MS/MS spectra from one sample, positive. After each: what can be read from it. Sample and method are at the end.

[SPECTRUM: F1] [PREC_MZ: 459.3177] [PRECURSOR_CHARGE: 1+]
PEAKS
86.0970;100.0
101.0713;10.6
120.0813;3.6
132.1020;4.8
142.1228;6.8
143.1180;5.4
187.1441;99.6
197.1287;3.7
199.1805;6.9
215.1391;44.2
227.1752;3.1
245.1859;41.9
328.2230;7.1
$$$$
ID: C22H43N4O6+; most likely C22H42N4O6 as [M+H]+. No structure assigned. Confidence 0.99. Elutes at 309 s.
Peaks:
- 86.0970 C5H12N+
- 101.0713 C4H9N2O+
- 132.1020 C6H14NO2+
- 142.1228 C8H16NO+
- 143.1180 C7H15N2O+
- 187.1441 C9H19N2O2+
- 199.1805 C11H23N2O+
- 215.1391 C10H19N2O3+
- 245.1859 C12H25N2O3+
- 328.2230 C16H30N3O4+

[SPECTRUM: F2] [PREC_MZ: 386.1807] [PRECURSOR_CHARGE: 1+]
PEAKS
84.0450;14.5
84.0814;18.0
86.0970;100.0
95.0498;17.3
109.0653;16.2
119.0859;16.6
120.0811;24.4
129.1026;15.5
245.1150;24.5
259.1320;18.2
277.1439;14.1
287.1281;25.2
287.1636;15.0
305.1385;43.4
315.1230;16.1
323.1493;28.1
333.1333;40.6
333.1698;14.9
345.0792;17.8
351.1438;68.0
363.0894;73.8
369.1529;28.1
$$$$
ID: The ion is C18H28NO8+. Confidence 1.00. Elutes at 310 s.
Peaks:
- 95.0498 C6H7O+
- 109.0653 C7H9O+
- 119.0859 C9H11+
- 277.1439 C16H21O4+
- 287.1281 C17H19O4+
- 305.1385 C17H21O5+
- 315.1230 C18H19O5+
- 323.1493 C17H23O6+
- 333.1333 C18H21O6+
- 351.1438 C18H23O7+

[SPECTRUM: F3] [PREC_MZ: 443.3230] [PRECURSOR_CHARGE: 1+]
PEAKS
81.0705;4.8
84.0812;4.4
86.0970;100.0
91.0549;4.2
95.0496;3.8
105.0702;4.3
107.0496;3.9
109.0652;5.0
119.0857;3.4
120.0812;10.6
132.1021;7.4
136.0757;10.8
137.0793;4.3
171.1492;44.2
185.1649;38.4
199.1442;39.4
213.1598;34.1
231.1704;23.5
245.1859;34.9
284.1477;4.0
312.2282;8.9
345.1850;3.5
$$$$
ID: C22H43N4O5+; most likely C22H42N4O5 as [M+H]+. No structure assigned. Confidence 0.97. Elutes at 312 s.
Peaks:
- 81.0705 C6H9+
- 84.0812 C5H10N+
- 86.0970 C5H12N+
- 91.0549 C7H7+
- 105.0702 C8H9+
- 109.0652 C7H9O+
- 120.0812 C8H10N+
- 132.1021 C6H14NO2+
- 136.0757 C8H10NO+
- 171.1492 C9H19N2O+
- 185.1649 C10H21N2O+
- 199.1442 C10H19N2O2+
- 213.1598 C11H21N2O2+
- 231.1704 C11H23N2O3+
- 245.1859 C12H25N2O3+
- 312.2282 C16H30N3O3+

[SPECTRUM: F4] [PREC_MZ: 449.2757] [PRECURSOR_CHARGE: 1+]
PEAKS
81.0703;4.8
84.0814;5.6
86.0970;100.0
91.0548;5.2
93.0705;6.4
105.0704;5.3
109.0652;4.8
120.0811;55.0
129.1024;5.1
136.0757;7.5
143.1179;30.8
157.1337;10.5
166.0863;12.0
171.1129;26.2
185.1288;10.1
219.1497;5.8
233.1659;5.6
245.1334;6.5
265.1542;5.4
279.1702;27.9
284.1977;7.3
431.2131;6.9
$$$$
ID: C23H37N4O5+; most likely C23H36N4O5 as [M+H]+. No structure assigned. Confidence 0.94. Elutes at 312 s.
Peaks:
- 81.0703 C6H9+
- 84.0814 C5H10N+
- 86.0970 C5H12N+
- 91.0548 C7H7+
- 93.0705 C7H9+
- 105.0704 C8H9+
- 109.0652 C7H9O+
- 120.0811 C8H10N+
- 129.1024 C6H13N2O+
- 136.0757 C8H10NO+
- 143.1179 C7H15N2O+
- 157.1337 C8H17N2O+
- 166.0863 C9H12NO2+
- 171.1129 C8H15N2O2+
- 185.1288 C9H17N2O2+
- 219.1497 C13H19N2O+
- 233.1659 C14H21N2O+
- 245.1334 C19H17+
- 265.1542 C14H21N2O3+
- 279.1702 C15H23N2O3+
- 284.1977 C14H26N3O3+

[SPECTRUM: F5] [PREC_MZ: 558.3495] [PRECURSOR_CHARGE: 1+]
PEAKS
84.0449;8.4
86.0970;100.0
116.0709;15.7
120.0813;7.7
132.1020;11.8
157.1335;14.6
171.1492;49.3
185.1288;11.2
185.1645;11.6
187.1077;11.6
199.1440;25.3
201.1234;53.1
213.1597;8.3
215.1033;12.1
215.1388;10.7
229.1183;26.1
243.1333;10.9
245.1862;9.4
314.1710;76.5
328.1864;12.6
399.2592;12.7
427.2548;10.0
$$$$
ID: C26H48N5O8+; most likely C26H47N5O8 as [M+H]+. No structure assigned. Confidence 0.98. Elutes at 313 s.
Peaks:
- 84.0449 C4H6NO+
- 86.0970 C5H12N+
- 116.0709 C5H10NO2+
- 120.0813 C8H10N+
- 132.1020 C6H14NO2+
- 157.1335 C8H17N2O+
- 171.1492 C9H19N2O+
- 185.1288 C9H17N2O2+
- 185.1645 C10H21N2O+
- 187.1077 C8H15N2O3+
- 199.1440 C10H19N2O2+
- 201.1234 C9H17N2O3+
- 213.1597 C11H21N2O2+
- 215.1033 C9H15N2O4+
- 215.1388 C10H19N2O3+
- 229.1183 C10H17N2O4+
- 243.1333 C11H19N2O4+
- 245.1862 C12H25N2O3+
- 314.1710 C14H24N3O5+
- 328.1864 C15H26N3O5+
- 399.2592 C19H35N4O5+
- 427.2548 C20H35N4O6+

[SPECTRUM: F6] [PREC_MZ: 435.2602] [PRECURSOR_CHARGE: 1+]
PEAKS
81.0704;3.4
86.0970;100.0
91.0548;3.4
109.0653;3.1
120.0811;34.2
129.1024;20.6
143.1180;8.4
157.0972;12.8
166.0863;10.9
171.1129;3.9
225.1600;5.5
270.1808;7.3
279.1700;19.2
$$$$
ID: C22H35N4O5+; most likely C22H34N4O5 as [M+H]+. No structure assigned. Likely class: Polypeptides. Confidence 0.95. Elutes at 314 s.
Peaks:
- 86.0970 C5H12N+
- 120.0811 C8H10N+
- 129.1024 C6H13N2O+
- 143.1180 C7H15N2O+
- 157.0972 C7H13N2O2+
- 166.0863 C9H12NO2+
- 225.1600 C12H21N2O2+
- 270.1808 C13H24N3O3+
- 279.1700 C15H23N2O3+
Structure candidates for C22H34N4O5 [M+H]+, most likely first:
- 14% CC(C)CC(NC(=O)CNC(=O)C(N)C(C)C)C(=O)NC(Cc1ccccc1)C(=O)O (in silico)
- 86% none of these

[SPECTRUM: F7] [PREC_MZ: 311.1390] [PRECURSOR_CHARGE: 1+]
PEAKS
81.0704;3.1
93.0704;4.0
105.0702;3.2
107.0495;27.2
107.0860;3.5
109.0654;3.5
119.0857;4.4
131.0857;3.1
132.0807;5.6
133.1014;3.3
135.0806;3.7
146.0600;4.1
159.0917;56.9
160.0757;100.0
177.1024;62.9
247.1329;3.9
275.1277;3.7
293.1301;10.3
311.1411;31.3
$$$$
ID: C18H19N2O3+; most likely C18H18N2O3 as [M+H]+. No structure assigned. Confidence 0.98. Elutes at 315 s.
Peaks:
- 93.0704 C7H9+
- 107.0495 C7H7O+
- 119.0857 C9H11+
- 132.0807 C9H10N+
- 146.0600 C9H8NO+
- 159.0917 C10H11N2+
- 160.0757 C10H10NO+
- 177.1024 C10H13N2O+
- 311.1411 C18H19N2O3+ (precursor)

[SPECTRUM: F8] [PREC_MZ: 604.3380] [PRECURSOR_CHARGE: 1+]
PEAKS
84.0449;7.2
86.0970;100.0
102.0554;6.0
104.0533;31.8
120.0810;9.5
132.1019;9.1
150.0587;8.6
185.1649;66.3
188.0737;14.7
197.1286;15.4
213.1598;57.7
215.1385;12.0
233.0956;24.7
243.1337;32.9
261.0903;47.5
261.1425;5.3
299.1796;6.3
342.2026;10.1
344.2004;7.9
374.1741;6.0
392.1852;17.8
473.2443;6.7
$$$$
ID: C27H50N5O8S+; most likely C27H49N5O8S as [M+H]+. No structure assigned. Likely class: Carboxylic acids and derivatives. Confidence 0.99. Elutes at 316 s.
Peaks:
- 84.0449 C4H6NO+
- 86.0970 C5H12N+
- 102.0554 C4H8NO2+
- 104.0533 C4H10NS+
- 120.0810 C8H10N+
- 132.1019 C6H14NO2+
- 150.0587 C5H12NO2S+
- 185.1649 C10H21N2O+
- 188.0737 C8H14NO2S+
- 197.1286 C10H17N2O2+
- 213.1598 C11H21N2O2+
- 215.1385 C10H19N2O3+
- 243.1337 C11H19N2O4+
- 261.1425 C15H21N2S+
- 342.2026 C16H28N3O5+
- 344.2004 C16H30N3O3S+
- 374.1741 C16H28N3O5S+
- 392.1852 C16H30N3O6S+
- 473.2443 C21H37N4O6S+

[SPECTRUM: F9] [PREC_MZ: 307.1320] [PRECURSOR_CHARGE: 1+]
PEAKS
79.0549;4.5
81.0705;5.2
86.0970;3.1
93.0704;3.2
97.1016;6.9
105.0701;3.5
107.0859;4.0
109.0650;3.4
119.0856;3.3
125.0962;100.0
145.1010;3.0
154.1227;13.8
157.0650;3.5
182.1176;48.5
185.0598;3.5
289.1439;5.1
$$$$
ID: C12H23N2O5S+; most likely C12H22N2O5S as [M+H]+. No structure assigned. Likely class: Carboxylic acids and derivatives. Confidence 0.94. Elutes at 322 s.
Peaks:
- 79.0549 C6H7+
- 81.0705 C6H9+
- 97.1016 C7H13+
- 125.0962 C8H13O+
- 154.1227 C9H16NO+
- 182.1176 C10H16NO2+
Structure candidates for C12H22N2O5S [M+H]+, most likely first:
- 18% CCCCCC=CC(=O)NCC(=O)NCCS(=O)(=O)O (in silico)
- 82% none of these

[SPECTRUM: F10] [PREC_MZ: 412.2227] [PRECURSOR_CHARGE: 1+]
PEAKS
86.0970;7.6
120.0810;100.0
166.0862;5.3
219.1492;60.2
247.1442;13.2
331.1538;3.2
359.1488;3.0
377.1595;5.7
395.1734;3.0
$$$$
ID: C23H30N3O4+; most likely C23H29N3O4 as [M+H]+. No structure assigned. Confidence 0.95. Elutes at 322 s.
Peaks:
- 86.0970 C5H12N+
- 120.0810 C8H10N+
- 166.0862 C9H12NO2+
- 219.1492 C13H19N2O+
- 247.1442 C14H19N2O2+
Structure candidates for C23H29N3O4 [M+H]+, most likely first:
- 22% Val-Phe-Phe, CC(C)C(N)C(=O)NC(Cc1ccccc1)C(=O)NC(Cc1ccccc1)C(=O)O
- 7% Phe-Val-Phe, CC(C)C(NC(=O)C(N)Cc1ccccc1)C(=O)NC(Cc1ccccc1)C(=O)O
- 71% none of these

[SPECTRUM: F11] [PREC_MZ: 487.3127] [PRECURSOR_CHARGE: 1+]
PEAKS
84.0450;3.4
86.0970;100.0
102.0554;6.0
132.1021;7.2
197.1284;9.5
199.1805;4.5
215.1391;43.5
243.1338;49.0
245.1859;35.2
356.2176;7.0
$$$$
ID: C23H43N4O7+; most likely C23H42N4O7 as [M+H]+. No structure assigned. Confidence 0.98. Elutes at 323 s.
Peaks:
- 86.0970 C5H12N+
- 102.0554 C4H8NO2+
- 132.1021 C6H14NO2+
- 197.1284 C10H17N2O2+
- 199.1805 C11H23N2O+
- 215.1391 C10H19N2O3+
- 243.1338 C11H19N2O4+
- 245.1859 C12H25N2O3+
- 356.2176 C17H30N3O5+

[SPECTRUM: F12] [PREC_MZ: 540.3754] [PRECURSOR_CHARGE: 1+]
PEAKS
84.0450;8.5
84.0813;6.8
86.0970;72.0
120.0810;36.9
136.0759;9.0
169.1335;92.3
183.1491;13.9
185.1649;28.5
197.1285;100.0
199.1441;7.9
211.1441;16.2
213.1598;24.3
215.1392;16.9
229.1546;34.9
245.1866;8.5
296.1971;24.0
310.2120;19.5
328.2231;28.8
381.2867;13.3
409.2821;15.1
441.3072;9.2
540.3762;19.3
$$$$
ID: C27H50N5O6+; most likely C27H49N5O6 as [M+H]+. No structure assigned. Likely class: Polypeptides. Confidence 0.98. Elutes at 326 s.
Peaks:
- 84.0450 C4H6NO+
- 84.0813 C5H10N+
- 86.0970 C5H12N+
- 120.0810 C8H10N+
- 136.0759 C8H10NO+
- 169.1335 C9H17N2O+
- 183.1491 C10H19N2O+
- 185.1649 C10H21N2O+
- 197.1285 C10H17N2O2+
- 199.1441 C10H19N2O2+
- 211.1441 C11H19N2O2+
- 213.1598 C11H21N2O2+
- 215.1392 C10H19N2O3+
- 229.1546 C11H21N2O3+
- 245.1866 C12H25N2O3+
- 296.1971 C15H26N3O3+
- 310.2120 C16H28N3O3+
- 328.2231 C16H30N3O4+
- 381.2867 C20H37N4O3+
- 409.2821 C21H37N4O4+
- 441.3072 C22H41N4O5+
- 540.3762 C27H50N5O6+ (precursor)

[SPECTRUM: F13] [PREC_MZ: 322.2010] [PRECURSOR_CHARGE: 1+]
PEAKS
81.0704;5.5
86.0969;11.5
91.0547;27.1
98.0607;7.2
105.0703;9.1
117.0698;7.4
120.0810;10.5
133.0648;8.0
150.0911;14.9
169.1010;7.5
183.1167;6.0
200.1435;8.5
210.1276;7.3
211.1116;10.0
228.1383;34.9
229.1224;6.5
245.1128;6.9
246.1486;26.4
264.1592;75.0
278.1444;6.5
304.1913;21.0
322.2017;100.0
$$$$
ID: C18H28NO4+; most likely C18H27NO4 as [M+H]+. No structure assigned. Confidence 0.85. Elutes at 326 s.
Peaks:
- 81.0704 C6H9+
- 86.0969 C5H12N+
- 91.0547 C7H7+
- 98.0607 C5H8NO+
- 105.0703 C8H9+
- 117.0698 C9H9+
- 120.0810 C8H10N+
- 133.0648 C9H9O+
- 150.0911 C9H12NO+
- 169.1010 C13H13+
- 200.1435 C14H18N+
- 210.1276 C15H16N+
- 211.1116 C15H15O+
- 228.1383 C15H18NO+
- 229.1224 C15H17O2+
- 246.1486 C15H20NO2+
- 264.1592 C15H22NO3+
- 304.1913 C18H26NO3+
- 322.2017 C18H28NO4+ (precursor)

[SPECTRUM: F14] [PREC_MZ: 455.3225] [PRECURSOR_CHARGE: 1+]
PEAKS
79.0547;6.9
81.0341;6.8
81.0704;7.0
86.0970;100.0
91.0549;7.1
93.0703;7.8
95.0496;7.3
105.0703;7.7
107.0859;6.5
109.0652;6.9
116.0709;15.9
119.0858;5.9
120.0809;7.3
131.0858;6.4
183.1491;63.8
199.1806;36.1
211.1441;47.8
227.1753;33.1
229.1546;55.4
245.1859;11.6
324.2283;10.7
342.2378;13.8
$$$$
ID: C23H43N4O5+; most likely C23H42N4O5 as [M+H]+. No structure assigned. Likely class: Polypeptides. Confidence 0.94. Elutes at 327 s.
Peaks:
- 79.0547 C6H7+
- 81.0341 C5H5O+
- 81.0704 C6H9+
- 86.0970 C5H12N+
- 91.0549 C7H7+
- 93.0703 C7H9+
- 95.0496 C6H7O+
- 105.0703 C8H9+
- 107.0859 C8H11+
- 109.0652 C7H9O+
- 116.0709 C5H10NO2+
- 119.0858 C9H11+
- 120.0809 C8H10N+
- 183.1491 C10H19N2O+
- 199.1806 C11H23N2O+
- 211.1441 C11H19N2O2+
- 227.1753 C12H23N2O2+
- 229.1546 C11H21N2O3+
- 245.1859 C12H25N2O3+
- 324.2283 C17H30N3O3+

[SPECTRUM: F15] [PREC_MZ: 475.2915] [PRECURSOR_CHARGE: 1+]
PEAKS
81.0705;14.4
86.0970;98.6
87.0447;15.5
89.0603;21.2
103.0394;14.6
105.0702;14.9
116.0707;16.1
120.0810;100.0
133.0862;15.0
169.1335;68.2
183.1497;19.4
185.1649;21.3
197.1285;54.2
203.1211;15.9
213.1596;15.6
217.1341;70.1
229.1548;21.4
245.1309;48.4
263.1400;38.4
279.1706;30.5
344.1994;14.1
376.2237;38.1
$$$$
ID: C25H39N4O5+; most likely C25H38N4O5 as [M+H]+. No structure assigned. Likely class: Polypeptides. Confidence 0.95. Elutes at 327 s.
Peaks:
- 81.0705 C6H9+
- 86.0970 C5H12N+
- 87.0447 C4H7O2+
- 103.0394 C4H7O3+
- 105.0702 C8H9+
- 116.0707 C5H10NO2+
- 120.0810 C8H10N+
- 169.1335 C9H17N2O+
- 183.1497 C10H19N2O+
- 185.1649 C10H21N2O+
- 197.1285 C10H17N2O2+
- 213.1596 C11H21N2O2+
- 217.1341 C13H17N2O+
- 229.1548 C11H21N2O3+
- 263.1400 C14H19N2O3+
- 279.1706 C15H23N2O3+
- 376.2237 C20H30N3O4+

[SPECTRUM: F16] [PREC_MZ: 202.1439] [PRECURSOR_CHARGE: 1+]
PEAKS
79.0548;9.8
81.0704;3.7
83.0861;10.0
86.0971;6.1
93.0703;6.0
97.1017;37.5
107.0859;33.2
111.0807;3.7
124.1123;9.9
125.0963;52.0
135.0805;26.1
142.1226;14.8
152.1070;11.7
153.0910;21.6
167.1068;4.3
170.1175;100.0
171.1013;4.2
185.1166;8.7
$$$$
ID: C10H20NO3+; most likely C10H19NO3 as [M+H]+. No structure assigned. Confidence 0.99. Elutes at 330 s.
Peaks:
- 79.0548 C6H7+
- 83.0861 C6H11+
- 86.0971 C5H12N+
- 93.0703 C7H9+
- 97.1017 C7H13+
- 107.0859 C8H11+
- 124.1123 C8H14N+
- 125.0963 C8H13O+
- 135.0805 C9H11O+
- 142.1226 C8H16NO+
- 152.1070 C9H14NO+
- 153.0910 C9H13O2+
- 167.1068 C10H15O2+
- 170.1175 C9H16NO2+
- 171.1013 C9H15O3+
- 185.1166 C10H17O3+
Structure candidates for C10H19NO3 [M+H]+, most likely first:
- 42% methyl 9-amino-9-oxononanoate, COC(=O)CCCCCCCC(N)=O
- 3% 10-amino-10-oxodecanoic acid, NC(=O)CCCCCCCCC(=O)O
- 3% 8-amino-3,6-dimethyl-8-oxooctanoic acid, CC(CCC(C)CC(=O)O)CC(N)=O
- 52% none of these

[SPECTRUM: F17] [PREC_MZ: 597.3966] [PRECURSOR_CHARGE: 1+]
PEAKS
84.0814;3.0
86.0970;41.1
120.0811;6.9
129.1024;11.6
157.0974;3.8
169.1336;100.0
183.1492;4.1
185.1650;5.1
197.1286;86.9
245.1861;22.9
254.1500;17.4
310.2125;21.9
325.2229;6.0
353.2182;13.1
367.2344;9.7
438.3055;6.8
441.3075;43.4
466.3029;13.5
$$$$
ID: C29H53N6O7+; most likely C29H52N6O7 as [M+H]+. No structure assigned. Confidence 0.97. Elutes at 330 s.
Peaks:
- 86.0970 C5H12N+
- 120.0811 C8H10N+
- 129.1024 C6H13N2O+
- 169.1336 C9H17N2O+
- 183.1492 C10H19N2O+
- 185.1650 C10H21N2O+
- 197.1286 C10H17N2O2+
- 245.1861 C12H25N2O3+
- 254.1500 C12H20N3O3+
- 310.2125 C16H28N3O3+
- 353.2182 C17H29N4O4+
- 367.2344 C18H31N4O4+
- 441.3075 C22H41N4O5+
- 466.3029 C23H40N5O5+

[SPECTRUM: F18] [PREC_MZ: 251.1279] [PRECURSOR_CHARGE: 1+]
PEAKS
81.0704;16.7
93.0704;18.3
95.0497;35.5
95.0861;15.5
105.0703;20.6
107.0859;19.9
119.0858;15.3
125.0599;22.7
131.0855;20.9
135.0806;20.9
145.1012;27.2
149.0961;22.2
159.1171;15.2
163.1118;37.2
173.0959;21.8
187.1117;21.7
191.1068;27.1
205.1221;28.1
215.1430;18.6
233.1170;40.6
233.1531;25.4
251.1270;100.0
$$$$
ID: Level 3: related to the [M+H-2H2O]+ ion of Dihydroartemisinin, CC1CCC2C(C)C(O)OC3OC4(C)CCC1C32OO4, with +O -CH2 (+1.9793 Da). That gives C14H19O4+. Treat the relationship as a lead only. Elutes at 332 s.
Peaks:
- 81.0704 C6H9+
- 93.0704 C7H9+
- 95.0497 C6H7O+
- 95.0861 C7H11+
- 105.0703 C8H9+
- 107.0859 C8H11+
- 119.0858 C9H11+
- 125.0599 C7H9O2+
- 135.0806 C9H11O+
- 149.0961 C10H13O+
- 163.1118 C11H15O+
- 173.0959 C12H13O+
- 187.1117 C13H15O+
- 191.1068 C12H15O2+
- 205.1221 C13H17O2+
- 233.1170 C14H17O3+
- 251.1270 C14H19O4+ (precursor)

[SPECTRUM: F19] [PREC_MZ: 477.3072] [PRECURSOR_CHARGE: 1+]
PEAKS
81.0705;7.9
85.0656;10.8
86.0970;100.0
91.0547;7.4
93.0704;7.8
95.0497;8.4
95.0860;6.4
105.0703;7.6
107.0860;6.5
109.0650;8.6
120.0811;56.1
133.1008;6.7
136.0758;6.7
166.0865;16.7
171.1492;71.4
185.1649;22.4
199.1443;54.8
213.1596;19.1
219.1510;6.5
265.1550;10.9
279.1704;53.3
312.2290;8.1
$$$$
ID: C25H41N4O5+; most likely C25H40N4O5 as [M+H]+. No structure assigned. Confidence 0.95. Elutes at 333 s.
Peaks:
- 81.0705 C6H9+
- 85.0656 C5H9O+
- 86.0970 C5H12N+
- 91.0547 C7H7+
- 93.0704 C7H9+
- 95.0497 C6H7O+
- 95.0860 C7H11+
- 105.0703 C8H9+
- 107.0860 C8H11+
- 109.0650 C7H9O+
- 120.0811 C8H10N+
- 136.0758 C8H10NO+
- 166.0865 C9H12NO2+
- 171.1492 C9H19N2O+
- 185.1649 C10H21N2O+
- 199.1443 C10H19N2O2+
- 213.1596 C11H21N2O2+
- 265.1550 C14H21N2O3+
- 279.1704 C15H23N2O3+
- 312.2290 C16H30N3O3+

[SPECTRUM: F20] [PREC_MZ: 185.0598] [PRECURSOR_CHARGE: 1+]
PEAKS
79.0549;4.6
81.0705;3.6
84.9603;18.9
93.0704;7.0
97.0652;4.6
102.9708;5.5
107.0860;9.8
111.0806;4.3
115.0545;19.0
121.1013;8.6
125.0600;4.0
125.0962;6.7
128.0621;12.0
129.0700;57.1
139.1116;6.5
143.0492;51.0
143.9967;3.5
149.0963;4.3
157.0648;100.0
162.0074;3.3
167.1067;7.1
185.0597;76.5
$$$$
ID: The ion is C12H9O2+. Confidence 1.00. Elutes at 335 s.
Peaks:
- 115.0545 C9H7+
- 128.0621 C10H8+•
- 129.0700 C10H9+
- 143.0492 C10H7O+
- 157.0648 C11H9O+
- 185.0597 C12H9O2+ (precursor)

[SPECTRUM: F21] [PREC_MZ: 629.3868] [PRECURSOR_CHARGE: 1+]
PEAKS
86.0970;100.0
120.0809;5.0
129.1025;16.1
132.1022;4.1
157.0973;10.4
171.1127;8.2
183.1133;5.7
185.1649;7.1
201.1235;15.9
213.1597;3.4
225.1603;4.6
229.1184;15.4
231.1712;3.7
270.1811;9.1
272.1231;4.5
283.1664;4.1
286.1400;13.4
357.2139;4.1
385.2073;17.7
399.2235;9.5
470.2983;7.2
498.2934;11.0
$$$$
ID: C29H53N6O9+; most likely C29H52N6O9 as [M+H]+. No structure assigned. Confidence 0.99. Elutes at 338 s.
Peaks:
- 86.0970 C5H12N+
- 120.0809 C8H10N+
- 129.1025 C6H13N2O+
- 132.1022 C6H14NO2+
- 157.0973 C7H13N2O2+
- 171.1127 C8H15N2O2+
- 183.1133 C9H15N2O2+
- 185.1649 C10H21N2O+
- 201.1235 C9H17N2O3+
- 225.1603 C12H21N2O2+
- 229.1184 C10H17N2O4+
- 270.1811 C13H24N3O3+
- 286.1400 C12H20N3O5+
- 357.2139 C16H29N4O5+
- 385.2073 C17H29N4O6+
- 399.2235 C18H31N4O6+
- 470.2983 C22H40N5O6+
- 498.2934 C23H40N5O7+

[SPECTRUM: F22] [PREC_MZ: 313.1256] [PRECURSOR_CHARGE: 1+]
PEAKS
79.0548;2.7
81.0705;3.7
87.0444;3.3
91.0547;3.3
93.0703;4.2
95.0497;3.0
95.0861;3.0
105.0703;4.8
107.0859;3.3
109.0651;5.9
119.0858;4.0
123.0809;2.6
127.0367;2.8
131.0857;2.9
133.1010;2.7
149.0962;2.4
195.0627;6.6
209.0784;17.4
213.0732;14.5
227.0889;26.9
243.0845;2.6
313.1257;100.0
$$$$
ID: C13H22NaO7+; most likely C13H22O7 as [M+Na]+. No structure assigned. Confidence 0.98. Elutes at 338 s.
Peaks:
- 79.0548 C6H7+
- 81.0705 C6H9+
- 87.0444 C4H7O2+
- 91.0547 C7H7+
- 93.0703 C7H9+
- 95.0497 C6H7O+
- 95.0861 C7H11+
- 105.0703 C8H9+
- 107.0859 C8H11+
- 109.0651 C7H9O+
- 119.0858 C9H11+
- 123.0809 C8H11O+
- 127.0367 C4H8NaO3+
- 149.0962 C10H13O+
- 195.0627 C8H12NaO4+
- 209.0784 C9H14NaO4+
- 213.0732 C8H14NaO5+
- 227.0889 C9H16NaO5+
- 243.0845 C9H16NaO6+
- 313.1257 C13H22NaO7+ (precursor)

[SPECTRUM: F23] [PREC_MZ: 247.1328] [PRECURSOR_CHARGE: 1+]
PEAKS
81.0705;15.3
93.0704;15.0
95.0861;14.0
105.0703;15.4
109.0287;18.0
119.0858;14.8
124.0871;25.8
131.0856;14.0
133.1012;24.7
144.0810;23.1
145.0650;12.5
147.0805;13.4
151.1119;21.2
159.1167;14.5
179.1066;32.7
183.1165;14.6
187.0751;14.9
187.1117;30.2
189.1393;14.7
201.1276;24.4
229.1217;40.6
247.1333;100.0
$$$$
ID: The ion is C15H19O3+. Confidence 1.00. Elutes at 338 s.
Peaks:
- 81.0705 C6H9+
- 93.0704 C7H9+
- 95.0861 C7H11+
- 105.0703 C8H9+
- 109.0287 C6H5O2+
- 119.0858 C9H11+
- 145.0650 C10H9O+
- 147.0805 C10H11O+
- 151.1119 C10H15O+
- 159.1167 C12H15+
- 179.1066 C11H15O2+
- 183.1165 C14H15+
- 187.0751 C12H11O2+
- 187.1117 C13H15O+
- 201.1276 C14H17O+
- 229.1217 C15H17O2+
- 247.1333 C15H19O3+ (precursor)

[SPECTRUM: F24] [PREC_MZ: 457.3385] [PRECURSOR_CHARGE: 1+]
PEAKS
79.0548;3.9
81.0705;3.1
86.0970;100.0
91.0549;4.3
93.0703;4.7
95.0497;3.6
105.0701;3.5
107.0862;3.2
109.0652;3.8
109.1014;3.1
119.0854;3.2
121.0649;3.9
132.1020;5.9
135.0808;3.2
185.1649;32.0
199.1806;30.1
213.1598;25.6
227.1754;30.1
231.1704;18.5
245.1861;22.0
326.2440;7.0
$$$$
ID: C23H45N4O5+; most likely C23H44N4O5 as [M+H]+. No structure assigned. Confidence 0.94. Elutes at 339 s.
Peaks:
- 86.0970 C5H12N+
- 91.0549 C7H7+
- 93.0703 C7H9+
- 132.1020 C6H14NO2+
- 185.1649 C10H21N2O+
- 199.1806 C11H23N2O+
- 213.1598 C11H21N2O2+
- 227.1754 C12H23N2O2+
- 231.1704 C11H23N2O3+
- 245.1861 C12H25N2O3+
- 326.2440 C17H32N3O3+

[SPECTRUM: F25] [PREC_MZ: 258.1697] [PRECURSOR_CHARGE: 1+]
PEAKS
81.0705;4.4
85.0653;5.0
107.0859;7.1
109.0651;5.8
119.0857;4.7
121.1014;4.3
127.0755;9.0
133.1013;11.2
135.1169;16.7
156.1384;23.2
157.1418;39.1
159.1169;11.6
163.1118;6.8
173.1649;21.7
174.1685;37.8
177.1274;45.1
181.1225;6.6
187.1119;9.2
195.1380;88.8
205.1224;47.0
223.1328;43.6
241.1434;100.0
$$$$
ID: The ion is C13H24NO4+. Confidence 1.00. Elutes at 339 s.
Peaks:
- 81.0705 C6H9+
- 85.0653 C5H9O+
- 107.0859 C8H11+
- 109.0651 C7H9O+
- 119.0857 C9H11+
- 121.1014 C9H13+
- 127.0755 C7H11O2+
- 135.1169 C10H15+
- 156.1384 C9H18NO+
- 159.1169 C12H15+
- 163.1118 C11H15O+
- 177.1274 C12H17O+
- 181.1225 C11H17O2+
- 187.1119 C13H15O+
- 195.1380 C12H19O2+
- 205.1224 C13H17O2+
- 223.1328 C13H19O3+
- 241.1434 C13H21O4+

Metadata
Source given for the study: environmental samples
Mass spectrometer: Q Exactive
Material: seawater dissolved organic matter
Method: IODA acquisition, positive mode
Dataset: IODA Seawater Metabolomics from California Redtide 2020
